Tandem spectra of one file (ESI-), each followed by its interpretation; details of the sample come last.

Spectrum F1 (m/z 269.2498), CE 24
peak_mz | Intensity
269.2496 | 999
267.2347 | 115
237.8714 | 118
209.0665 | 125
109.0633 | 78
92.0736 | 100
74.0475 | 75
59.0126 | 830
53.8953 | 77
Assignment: C17H33O2-; most likely C17H34O2 as [M-H]-. No structure assigned. Observed at 824 s.
Annotated peaks: 269.2496 = C17H33O2- precursor | 59.0126 = C2H3O2-

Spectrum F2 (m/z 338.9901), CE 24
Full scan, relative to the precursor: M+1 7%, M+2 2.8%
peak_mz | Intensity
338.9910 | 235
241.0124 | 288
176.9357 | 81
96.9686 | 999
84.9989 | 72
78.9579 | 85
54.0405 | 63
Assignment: The ion is C6H13O12P2-. Class: Organooxygen compounds. Observed at 936 s.
Annotated peaks: 338.9910 = C6H13O12P2- precursor | 241.0124 = C6H10O8P- (loss of H3PO4) | 96.9686 = H2O4P- | 78.9579 = O3P-

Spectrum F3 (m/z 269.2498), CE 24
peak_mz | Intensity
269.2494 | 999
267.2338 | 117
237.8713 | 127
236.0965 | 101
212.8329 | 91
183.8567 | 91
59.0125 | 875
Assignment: C17H33O2-; most likely C17H34O2 as [M-H]-. No structure assigned. Observed at 873 s.
Candidates for C17H34O2 [M-H]-, with the chance of each: 17-hydroxyheptadecanal, O=CCCCCCCCCCCCCCCCCO (0.09) | heptadec-8-ene-1,2-diol, CCCCCCCCC=CCCCCCC(O)CO (0.05) | other (0.86)
Annotated peaks: 269.2494 = C17H33O2- precursor | 59.0125 = C2H3O2-

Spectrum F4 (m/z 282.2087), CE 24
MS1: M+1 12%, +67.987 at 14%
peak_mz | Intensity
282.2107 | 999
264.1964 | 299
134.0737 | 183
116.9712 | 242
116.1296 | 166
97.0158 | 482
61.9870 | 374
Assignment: Precursor ion composition C16H28NO3-; no structure assigned. Observed at 870 s.
Annotated peaks: 282.2107 = C16H28NO3- precursor | 264.1964 = C16H26NO2- (loss of H2O)

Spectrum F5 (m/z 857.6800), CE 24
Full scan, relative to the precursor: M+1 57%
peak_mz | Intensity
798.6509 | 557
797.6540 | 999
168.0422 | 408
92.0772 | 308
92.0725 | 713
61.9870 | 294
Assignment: Lipid: SM 42:2;O2 (C47H93N2O6P, [M+HCOO]-). Observed at 769 s.
Annotated peaks: 797.6540 = C46H90N2O6P- (loss of C2H4O2) | 168.0422 = C4H11NO4P- | 92.0725 = C3H10NO2-

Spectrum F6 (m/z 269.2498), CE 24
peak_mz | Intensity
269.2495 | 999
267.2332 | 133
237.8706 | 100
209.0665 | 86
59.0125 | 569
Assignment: C17H33O2-; most likely C17H34O2 as [M-H]-. No structure assigned. Observed at 801 s.
Candidates for C17H34O2 [M-H]-, with the chance of each: 17-hydroxyheptadecanal, O=CCCCCCCCCCCCCCCCCO (0.09) | heptadec-8-ene-1,2-diol, CCCCCCCCC=CCCCCCC(O)CO (0.05) | other (0.86)
Annotated peaks: 269.2495 = C17H33O2- precursor | 59.0125 = C2H3O2-

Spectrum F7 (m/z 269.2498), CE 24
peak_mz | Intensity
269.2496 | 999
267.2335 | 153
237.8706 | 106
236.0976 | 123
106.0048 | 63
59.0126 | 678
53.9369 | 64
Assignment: C17H33O2-; most likely C17H34O2 as [M-H]-. No structure assigned. Observed at 756 s.
Candidates for C17H34O2 [M-H]-, with the chance of each: 17-hydroxyheptadecanal, O=CCCCCCCCCCCCCCCCCO (0.09) | heptadec-8-ene-1,2-diol, CCCCCCCCC=CCCCCCC(O)CO (0.05) | other (0.86)
Annotated peaks: 269.2496 = C17H33O2- precursor | 59.0126 = C2H3O2-

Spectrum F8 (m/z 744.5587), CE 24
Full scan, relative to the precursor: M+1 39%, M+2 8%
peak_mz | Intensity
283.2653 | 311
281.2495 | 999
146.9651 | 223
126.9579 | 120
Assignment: C41H79NO8P-; most likely C41H80NO8P as [M-H]-. No structure assigned. Class: Glycerophospholipids. Observed at 899 s.
Annotated peaks: 283.2653 = C18H35O2- | 281.2495 = C18H33O2- | 126.9579 = C4O3P-

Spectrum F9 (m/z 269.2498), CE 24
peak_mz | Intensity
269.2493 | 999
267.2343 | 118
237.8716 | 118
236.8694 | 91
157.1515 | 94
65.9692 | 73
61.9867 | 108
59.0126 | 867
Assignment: The ion is C17H33O2-. Observed at 849 s.
Annotated peaks: 269.2493 = C17H33O2- precursor | 59.0126 = C2H3O2-

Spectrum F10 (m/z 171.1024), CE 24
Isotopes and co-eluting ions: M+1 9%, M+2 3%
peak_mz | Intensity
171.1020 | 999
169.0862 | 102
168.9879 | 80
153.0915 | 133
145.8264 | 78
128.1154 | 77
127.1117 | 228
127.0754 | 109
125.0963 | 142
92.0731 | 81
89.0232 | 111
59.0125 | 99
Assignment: The ion is C9H15O3-. Observed at 1005 s.
Annotated peaks: 171.1020 = C9H15O3- precursor | 153.0915 = C9H13O2- (loss of H2O) | 127.1117 = C8H15O- (loss of CO2) | 127.0754 = C7H11O2- (loss of C2H4O) | 125.0963 = C8H13O- (loss of CH2O2) | 89.0232 = C3H5O3- (loss of C6H10) | 59.0125 = C2H3O2-

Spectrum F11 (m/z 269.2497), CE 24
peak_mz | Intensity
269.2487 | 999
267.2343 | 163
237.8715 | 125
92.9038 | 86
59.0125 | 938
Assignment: C17H33O2-; most likely C17H34O2 as [M-H]-. No structure assigned. Observed at 983 s.
Candidates for C17H34O2 [M-H]-, with the chance of each: 17-hydroxyheptadecanal, O=CCCCCCCCCCCCCCCCCO (0.09) | heptadec-8-ene-1,2-diol, CCCCCCCCC=CCCCCCC(O)CO (0.05) | other (0.86)
Annotated peaks: 269.2487 = C17H33O2- precursor | 59.0125 = C2H3O2-

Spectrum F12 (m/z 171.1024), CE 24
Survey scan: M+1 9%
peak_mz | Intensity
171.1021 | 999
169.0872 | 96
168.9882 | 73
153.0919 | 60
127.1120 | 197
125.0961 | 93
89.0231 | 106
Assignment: The ion is C9H15O3-. Observed at 984 s.
Annotated peaks: 171.1021 = C9H15O3- precursor | 153.0919 = C9H13O2- (loss of H2O) | 127.1120 = C8H15O- (loss of CO2) | 125.0961 = C8H13O- (loss of CH2O2) | 89.0231 = C3H5O3- (loss of C6H10)

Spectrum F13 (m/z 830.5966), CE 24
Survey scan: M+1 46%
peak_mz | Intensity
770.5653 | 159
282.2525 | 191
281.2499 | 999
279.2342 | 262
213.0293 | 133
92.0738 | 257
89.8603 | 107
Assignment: [M+HCOO]- of PC 18:1_18:1, C44H84NO8P (rule-based lipid annotation). Observed at 851 s.
Annotated peaks: 770.5653 = C43H81NO8P- (loss of C2H4O2) | 281.2499 = C18H33O2- | 279.2342 = C18H31O2-

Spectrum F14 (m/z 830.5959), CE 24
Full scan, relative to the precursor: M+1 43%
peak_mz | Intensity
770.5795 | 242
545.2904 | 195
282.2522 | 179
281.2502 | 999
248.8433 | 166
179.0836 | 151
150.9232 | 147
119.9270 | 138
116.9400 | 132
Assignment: PC 18:1_18:1, C44H84NO8P, [M+HCOO]-; phosphatidylcholine by its class-specific fragments. Double-bond positions are not determined. Observed at 840 s.
Annotated peaks: 545.2904 = C27H46O9P- | 281.2502 = C18H33O2- | 179.0836 = C7H16O3P-

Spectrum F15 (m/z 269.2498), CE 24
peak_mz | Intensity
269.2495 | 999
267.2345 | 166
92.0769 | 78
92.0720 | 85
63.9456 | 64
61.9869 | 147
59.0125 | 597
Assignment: The ion is C17H33O2-. Observed at 767 s.
Annotated peaks: 269.2495 = C17H33O2- precursor | 59.0125 = C2H3O2-

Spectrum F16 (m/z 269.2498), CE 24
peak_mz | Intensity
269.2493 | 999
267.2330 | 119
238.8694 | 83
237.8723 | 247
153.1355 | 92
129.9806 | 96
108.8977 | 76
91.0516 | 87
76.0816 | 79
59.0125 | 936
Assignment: C17H33O2-; most likely C17H34O2 as [M-H]-. No structure assigned. Observed at 973 s.
Candidates for C17H34O2 [M-H]-, with the chance of each: 17-hydroxyheptadecanal, O=CCCCCCCCCCCCCCCCCO (0.09) | heptadec-8-ene-1,2-diol, CCCCCCCCC=CCCCCCC(O)CO (0.05) | other (0.86)
Annotated peaks: 269.2493 = C17H33O2- precursor | 59.0125 = C2H3O2-

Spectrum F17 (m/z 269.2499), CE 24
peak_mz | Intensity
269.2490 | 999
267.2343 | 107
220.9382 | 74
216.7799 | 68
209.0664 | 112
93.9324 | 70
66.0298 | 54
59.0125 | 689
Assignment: C17H33O2-; most likely C17H34O2 as [M-H]-. No structure assigned. Class: Fatty Acyls. Observed at 836 s.
Candidates for C17H34O2 [M-H]-, with the chance of each: 17-hydroxyheptadecanal, O=CCCCCCCCCCCCCCCCCO (0.14) | heptadec-4-ene-1,2-diol, CCCCCCCCCCCCC=CCC(O)CO (0.07) | 17-hydroxyheptadecan-2-one, CC(=O)CCCCCCCCCCCCCCCO (0.04) | other (0.75)
Annotated peaks: 269.2490 = C17H33O2- precursor | 59.0125 = C2H3O2-

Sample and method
Organism or sample type: Homo sapiens
Instrument: Thermo Q Exactive Orbitrap
Study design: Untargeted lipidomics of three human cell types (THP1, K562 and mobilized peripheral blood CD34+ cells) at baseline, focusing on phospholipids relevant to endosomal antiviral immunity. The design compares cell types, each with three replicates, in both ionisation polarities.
This injection: genotype: IFITM3 overexpression; strain: K562; material: cultured cells; group: K562 Oe-IFITM3; chromatography: Reversed phase; ACQUITY UPLC HSS T3 (150 x 2.1mm,1.8um)
Data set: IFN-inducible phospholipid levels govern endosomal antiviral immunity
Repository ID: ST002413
